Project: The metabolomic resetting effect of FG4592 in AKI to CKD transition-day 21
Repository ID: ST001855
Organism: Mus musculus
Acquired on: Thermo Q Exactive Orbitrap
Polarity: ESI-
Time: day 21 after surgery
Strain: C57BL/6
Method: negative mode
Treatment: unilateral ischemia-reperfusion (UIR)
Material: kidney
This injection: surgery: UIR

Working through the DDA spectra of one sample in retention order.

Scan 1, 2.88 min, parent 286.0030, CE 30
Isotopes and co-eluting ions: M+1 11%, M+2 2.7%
160.039 = 7 [C9H6NO2-]; 162.055 = 33 [C9H8NO2-]; 206.045 = 100 [C10H8NO4- (SO3 lost)]; 207.050 = 6; 232.925 = 7; 270.054 = 24; 286.003 = 35 [C10H8NO7S- (precursor)]
Assignment: C10H8NO7S-; most likely C10H9NO7S as [M-H]-. No structure assigned. Estimated probability 0.97.

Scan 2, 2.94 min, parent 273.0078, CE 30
89.023 = 17 [C3H5O3-]; 96.958 = 6 [HO4S-]; 116.927 = 95; 117.927 = 8; 130.983 = 8; 149.060 = 11 [C9H9O2-]; 158.977 = 20; 177.902 = 12; 178.026 = 10; 193.050 = 100 [C10H9O4- (SO3 lost)]; 194.053 = 6
Assignment: C10H9O7S-; most likely C10H10O7S as [M-H]-. No structure assigned. Likely class: Cinnamic acids and derivatives. Estimated probability 0.98.
Possible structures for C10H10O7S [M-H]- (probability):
  ferulic acid 4-sulfate, COc1cc(C=CC(=O)O)ccc1OS(=O)(=O)O (21%)
  Isoferulic acid 3-sulfate, COc1ccc(C=CC(=O)O)cc1OS(=O)(=O)O (4%)
  not listed (75%)

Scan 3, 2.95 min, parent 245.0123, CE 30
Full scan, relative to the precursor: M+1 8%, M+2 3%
79.955 = 4; 119.048 = 12 [C8H7O-]; 165.055 = 78 [C9H9O3- (SO3 lost)]; 216.072 = 16; 216.968 = 4; 217.074 = 9; 218.070 = 3; 245.012 = 100 [C9H9O6S- (precursor)]
Assignment: C9H9O6S-; most likely C9H10O6S as [M-H]-. No structure assigned. Estimated probability 0.98.
Possible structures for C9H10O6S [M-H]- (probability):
  3-[4-(sulfooxy)phenyl]propanoic acid, O=C(O)CCc1ccc(OS(=O)(=O)O)cc1 (7%)
  3-(3-Hydroxyphenyl)propionic acid sulfate, O=C(O)CCc1cccc(OS(=O)(=O)O)c1 (4%)
  not listed (89%)
